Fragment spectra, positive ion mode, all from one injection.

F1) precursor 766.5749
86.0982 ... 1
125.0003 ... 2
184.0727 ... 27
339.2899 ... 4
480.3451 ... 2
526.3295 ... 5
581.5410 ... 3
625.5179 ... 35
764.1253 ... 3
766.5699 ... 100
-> ether phosphatidylcholine; PC O-36:5; C44H80NO7P; [M+H]+. Retention time: 6.4 min.
Peak assignments: 766.5699 = precursor; 526.3295 = C28H49NO6P+; 480.3451 = C24H51NO6P+; 339.2899 = C21H39O3+; 184.0727 = C5H15NO4P+; 125.0003 = C2H6O4P+

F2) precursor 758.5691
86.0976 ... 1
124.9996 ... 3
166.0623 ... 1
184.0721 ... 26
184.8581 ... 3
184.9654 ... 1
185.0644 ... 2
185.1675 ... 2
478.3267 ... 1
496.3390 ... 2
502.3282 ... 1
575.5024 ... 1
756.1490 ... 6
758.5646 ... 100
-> PC 34:2, C42H80NO8P, [M+H]+; phosphatidylcholine by its class-specific fragments. Retention time: 6.1 min.
Peak assignments: 758.5646 = precursor; 496.3390 = C24H51NO7P+; 124.9996 = C2H6O4P+

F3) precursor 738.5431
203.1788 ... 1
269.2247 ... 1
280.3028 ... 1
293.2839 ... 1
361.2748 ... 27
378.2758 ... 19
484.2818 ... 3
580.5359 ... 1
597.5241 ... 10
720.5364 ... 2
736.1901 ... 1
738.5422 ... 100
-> Ion C42H77NO7P+, likely [M+H]+ of C42H76NO7P; structure open. Confidence 0.99. Retention time: 6.9 min.
Peak assignments: 738.5422 = precursor; 720.5364 = C42H75NO6P+; 597.5241 = C40H69O3+; 484.2818 = C25H43NO6P+; 378.2758 = C19H41NO4P+; 361.2748 = C23H37O3+; 293.2839 = C20H37O+; 203.1788 = C15H23+

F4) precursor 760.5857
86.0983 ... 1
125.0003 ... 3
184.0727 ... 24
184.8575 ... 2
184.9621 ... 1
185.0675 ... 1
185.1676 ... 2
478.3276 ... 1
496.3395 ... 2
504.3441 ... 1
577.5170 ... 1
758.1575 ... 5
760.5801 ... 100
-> phosphatidylcholine; PC 34:1; C42H82NO8P; [M+H]+. Sum composition; the individual chains are not resolved. Retention time: 6.5 min.
Peak assignments: 760.5801 = precursor; 496.3395 = C24H51NO7P+; 184.0727 = C5H15NO4P+; 125.0003 = C2H6O4P+

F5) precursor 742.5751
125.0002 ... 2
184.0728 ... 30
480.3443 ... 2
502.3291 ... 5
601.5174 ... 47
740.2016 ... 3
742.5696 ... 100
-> Level 3: PC O-34:3 | C42H80NO7P | [M+H]+. Only the total of carbons and double bonds is known. Retention time: 6.5 min.
Peak assignments: 742.5696 = precursor; 601.5174 = C39H69O4+; 502.3291 = C26H49NO6P+; 480.3443 = C24H51NO6P+; 184.0728 = C5H15NO4P+; 125.0002 = C2H6O4P+

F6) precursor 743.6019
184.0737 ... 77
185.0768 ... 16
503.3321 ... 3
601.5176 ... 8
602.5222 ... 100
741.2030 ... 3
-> [M+H]+ of SM 37:2;O2, C42H83N2O6P (rule-based lipid annotation). Retention time: 6.5 min.
Peak assignments: 184.0737 = C5H15NO4P+

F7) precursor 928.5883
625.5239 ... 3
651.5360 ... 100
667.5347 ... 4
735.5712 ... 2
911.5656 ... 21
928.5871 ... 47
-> [M+NH4]+ of PI 40:6, C49H83O13P (rule-based lipid annotation). Retention time: 5.9 min.
Peak assignments: 928.5871 = precursor; 911.5656 = C49H84O13P+

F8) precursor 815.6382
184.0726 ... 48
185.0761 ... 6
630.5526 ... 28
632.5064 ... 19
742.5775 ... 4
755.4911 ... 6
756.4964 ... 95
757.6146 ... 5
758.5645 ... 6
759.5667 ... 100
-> No annotation. Retention time: 6.5 min.

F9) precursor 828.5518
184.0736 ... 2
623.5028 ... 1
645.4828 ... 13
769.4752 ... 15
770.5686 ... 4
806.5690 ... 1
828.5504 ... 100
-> Ion C46H80NNaO8P+, likely [M+Na]+ of C46H80NO8P; structure open. Confidence 0.92. Retention time: 6.1 min.
Peak assignments: 828.5504 = precursor; 769.4752 = C43H71NaO8P+

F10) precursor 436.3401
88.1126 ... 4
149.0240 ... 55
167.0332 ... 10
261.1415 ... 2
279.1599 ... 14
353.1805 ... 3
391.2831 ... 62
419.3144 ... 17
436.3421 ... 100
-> Ion C26H46NO4+, likely [M+NH4]+ of C26H42O4; structure open. Likely class: Benzene and substituted derivatives. Confidence 0.94. Retention time: 5.4 min.
Peak assignments: 436.3421 = precursor; 419.3144 = C26H43O4+; 391.2831 = C24H39O4+; 279.1599 = C16H23O4+; 167.0332 = C8H7O4+; 149.0240 = C8H5O3+

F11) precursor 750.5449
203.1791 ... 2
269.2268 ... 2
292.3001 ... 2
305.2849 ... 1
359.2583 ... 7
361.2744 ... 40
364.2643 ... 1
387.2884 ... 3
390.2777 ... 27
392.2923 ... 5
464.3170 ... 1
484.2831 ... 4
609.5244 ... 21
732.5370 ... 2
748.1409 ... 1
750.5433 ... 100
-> Ion C43H77NO7P+, likely [M+H]+ of C43H76NO7P; structure open. Likely class: Glycerophospholipids. Confidence 0.99. Retention time: 6.8 min.
Peak assignments: 750.5433 = precursor; 732.5370 = C43H75NO6P+; 609.5244 = C41H69O3+; 484.2831 = C25H43NO6P+; 392.2923 = C20H43NO4P+; 387.2884 = C25H39O3+; 361.2744 = C23H37O3+; 359.2583 = C23H35O3+; 292.3001 = C20H38N+; 269.2268 = C20H29+; 203.1791 = C15H23+

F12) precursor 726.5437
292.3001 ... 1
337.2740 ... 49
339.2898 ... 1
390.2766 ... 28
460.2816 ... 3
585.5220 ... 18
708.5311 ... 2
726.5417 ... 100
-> [M+H]+ of PE O-36:4, C41H76NO7P. Confidence 0.99. Retention time: 6.8 min.
Peak assignments: 726.5417 = precursor; 585.5220 = C39H69O3+; 460.2816 = C23H43NO6P+; 390.2766 = C20H41NO4P+; 337.2740 = C21H37O3+

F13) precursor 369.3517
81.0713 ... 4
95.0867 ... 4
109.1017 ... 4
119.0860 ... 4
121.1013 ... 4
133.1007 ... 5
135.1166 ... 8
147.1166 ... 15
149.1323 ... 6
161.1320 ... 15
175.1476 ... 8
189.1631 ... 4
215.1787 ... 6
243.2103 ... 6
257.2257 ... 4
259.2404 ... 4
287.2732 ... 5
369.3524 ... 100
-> Composition C27H45+; not identified further. Confidence 1.00. Retention time: 5.9 min.
Peak assignments: 369.3524 = precursor; 287.2732 = C21H35+; 257.2257 = C19H29+; 243.2103 = C18H27+; 215.1787 = C16H23+; 189.1631 = C14H21+; 175.1476 = C13H19+; 161.1320 = C12H17+; 149.1323 = C11H17+; 147.1166 = C11H15+; 135.1166 = C10H15+; 133.1007 = C10H13+; 121.1013 = C9H13+; 119.0860 = C9H11+; 109.1017 = C8H13+

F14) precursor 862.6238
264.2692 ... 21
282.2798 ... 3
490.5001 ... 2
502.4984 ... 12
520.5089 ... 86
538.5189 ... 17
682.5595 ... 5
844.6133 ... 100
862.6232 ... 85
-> Hex2Cer 18:1;O2/16:0, C46H87NO13, [M+H]+ (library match). Double-bond positions are not determined. Retention time: 5.9 min.
Peak assignments: 862.6232 = precursor; 844.6133 = C46H86NO12+; 682.5595 = C40H76NO7+; 538.5189 = C34H68NO3+; 520.5089 = C34H66NO2+; 282.2798 = C18H36NO+; 264.2692 = C18H34N+

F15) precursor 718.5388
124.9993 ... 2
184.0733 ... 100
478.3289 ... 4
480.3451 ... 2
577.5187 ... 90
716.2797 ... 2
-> Composition C39H77NO8P+; not identified further. Confidence 0.99. Retention time: 6.8 min.
Peak assignments: 577.5187 = C37H69O4+; 184.0733 = C5H15NO4P+

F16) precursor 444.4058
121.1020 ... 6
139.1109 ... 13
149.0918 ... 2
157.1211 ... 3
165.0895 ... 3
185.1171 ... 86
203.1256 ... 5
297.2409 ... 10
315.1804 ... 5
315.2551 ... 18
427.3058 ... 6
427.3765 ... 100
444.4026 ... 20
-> Ion C26H54NO4+, likely [M+NH4]+ of C26H50O4; structure open. Confidence 1.00. Retention time: 5.5 min.
Ranked candidates for C26H50O4 [M+NH4]+: Dioctyl sebacate, CCCCCCCCOC(=O)CCCCCCCCC(=O)OCCCCCCCC, p=30%; bis (2ethylhexyl) sebacate, CCCCC(CC)COC(=O)CCCCCCCCC(=O)OCC(CC)CCCC, p=9%; bis(6-methylheptyl) decanedioate, CC(C)CCCCCOC(=O)CCCCCCCCC(=O)OCCCCCC(C)C, p=7%; none of these, p=54%
Peak assignments: 444.4026 = precursor; 427.3765 = C26H51O4+; 315.2551 = C18H35O4+; 185.1171 = C10H17O3+; 139.1109 = C9H15O+; 121.1020 = C9H13+

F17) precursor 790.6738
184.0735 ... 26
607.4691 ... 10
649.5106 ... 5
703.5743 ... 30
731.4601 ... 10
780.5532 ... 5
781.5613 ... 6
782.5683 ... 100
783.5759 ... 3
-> Unknown. Retention time: 5.8 min.

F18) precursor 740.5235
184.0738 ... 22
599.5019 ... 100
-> Composition C41H75NO8P+; not identified further. Likely class: Glycerophospholipids. Confidence 0.96. Retention time: 6.0 min.
Peak assignments: 599.5019 = C39H67O4+; 184.0738 = C5H15NO4P+

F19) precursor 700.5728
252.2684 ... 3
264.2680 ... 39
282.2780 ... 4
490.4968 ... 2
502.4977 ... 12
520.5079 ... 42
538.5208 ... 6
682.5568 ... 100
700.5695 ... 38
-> Head-group and chain ions give hexosylceramide: HexCer 18:1;O2/16:0, C40H77NO8, [M+H]+. Double-bond positions are not determined. Retention time: 6.2 min.
Peak assignments: 700.5695 = precursor; 538.5208 = C34H68NO3+; 520.5079 = C34H66NO2+; 502.4977 = C34H64NO+; 264.2680 = C18H34N+

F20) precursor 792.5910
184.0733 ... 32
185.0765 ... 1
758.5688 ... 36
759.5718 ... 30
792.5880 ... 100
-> Level 3: PC O-38:6 | C46H82NO7P | [M+H]+. Retention time: 6.2 min.
Peak assignments: 792.5880 = precursor; 184.0733 = C5H15NO4P+

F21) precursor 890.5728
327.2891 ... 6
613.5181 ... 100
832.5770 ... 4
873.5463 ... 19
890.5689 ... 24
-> Ion C46H85NO13P+, likely [M+NH4]+ of C46H81O13P; structure open. Confidence 0.99. Retention time: 5.7 min.
Peak assignments: 890.5689 = precursor; 873.5463 = C46H82O13P+; 613.5181 = C40H69O4+; 327.2891 = C20H39O3+

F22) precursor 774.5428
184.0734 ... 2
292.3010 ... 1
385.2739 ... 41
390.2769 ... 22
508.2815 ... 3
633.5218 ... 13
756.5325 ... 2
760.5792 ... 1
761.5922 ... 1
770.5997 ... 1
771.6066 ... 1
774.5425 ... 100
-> Composition C45H77NO7P+; not identified further. Likely class: Glycerophospholipids. Confidence 1.00. Retention time: 6.6 min.
Peak assignments: 774.5425 = precursor; 756.5325 = C45H75NO6P+; 508.2815 = C27H43NO6P+; 390.2769 = C20H41NO4P+; 184.0734 = C5H15NO4P+

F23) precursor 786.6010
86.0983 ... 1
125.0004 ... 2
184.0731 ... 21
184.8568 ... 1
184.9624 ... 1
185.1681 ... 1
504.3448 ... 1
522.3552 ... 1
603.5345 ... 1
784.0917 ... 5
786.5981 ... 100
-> Level 3: PC 36:2 | C44H84NO8P | [M+H]+. Only the total of carbons and double bonds is known. Retention time: 6.7 min.
Peak assignments: 786.5981 = precursor; 522.3552 = C26H53NO7P+; 504.3448 = C26H51NO6P+; 184.0731 = C5H15NO4P+; 125.0004 = C2H6O4P+

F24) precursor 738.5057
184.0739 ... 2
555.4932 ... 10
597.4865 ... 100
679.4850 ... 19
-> Level 3: PE 36:5 | C41H72NO8P | [M+H]+. Sum composition; the individual chains are not resolved. Retention time: 5.6 min.

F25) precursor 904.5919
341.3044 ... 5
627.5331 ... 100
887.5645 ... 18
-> Ion C47H87NO13P+, likely [M+NH4]+ of C47H83O13P; structure open. Confidence 0.99. Retention time: 6.0 min.
Peak assignments: 887.5645 = C47H84O13P+; 627.5331 = C41H71O4+; 341.3044 = C21H41O3+

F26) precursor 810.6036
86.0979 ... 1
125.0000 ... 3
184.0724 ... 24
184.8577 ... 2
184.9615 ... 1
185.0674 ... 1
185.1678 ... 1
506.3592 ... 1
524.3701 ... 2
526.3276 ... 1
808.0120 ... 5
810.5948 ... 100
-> Level 3: PC 38:4 | C46H84NO8P | [M+H]+. Retention time: 6.8 min.
Peak assignments: 810.5948 = precursor; 524.3701 = C26H55NO7P+; 184.0724 = C9H12O4+•; 125.0000 = C2H6O4P+

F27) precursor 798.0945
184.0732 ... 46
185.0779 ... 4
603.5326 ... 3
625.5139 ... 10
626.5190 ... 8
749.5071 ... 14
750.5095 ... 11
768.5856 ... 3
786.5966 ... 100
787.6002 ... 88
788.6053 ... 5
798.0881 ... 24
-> Not annotated. Retention time: 6.7 min.

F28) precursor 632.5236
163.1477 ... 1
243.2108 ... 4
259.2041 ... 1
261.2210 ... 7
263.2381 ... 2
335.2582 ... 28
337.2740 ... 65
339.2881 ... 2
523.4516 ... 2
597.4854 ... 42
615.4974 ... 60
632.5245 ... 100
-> Head-group and chain ions give diacylglycerol: DG 18:2_18:3, C39H66O5, [M+NH4]+. Retention time: 6.9 min.
Peak assignments: 632.5245 = precursor; 615.4974 = C39H67O5+; 597.4854 = C39H65O4+; 337.2740 = C21H37O3+; 335.2582 = C21H35O3+; 261.2210 = C18H29O+; 243.2108 = C18H27+

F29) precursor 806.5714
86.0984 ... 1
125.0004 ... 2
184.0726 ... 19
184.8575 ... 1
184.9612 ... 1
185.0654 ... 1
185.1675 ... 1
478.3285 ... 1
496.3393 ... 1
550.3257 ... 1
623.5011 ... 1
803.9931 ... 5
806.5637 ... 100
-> [M+H]+ of PC 38:6, C46H80NO8P (rule-based lipid annotation). Retention time: 6.1 min.
Peak assignments: 806.5637 = precursor; 496.3393 = C24H51NO7P+; 184.0726 = C5H15NO4P+; 125.0004 = C2H6O4P+

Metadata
Organism: Homo sapiens
Sample: material: plasma; clinical group: healthy control; treatment: peak exercise; method: reversed-phase LC-MS, positive mode, QTOF
Title: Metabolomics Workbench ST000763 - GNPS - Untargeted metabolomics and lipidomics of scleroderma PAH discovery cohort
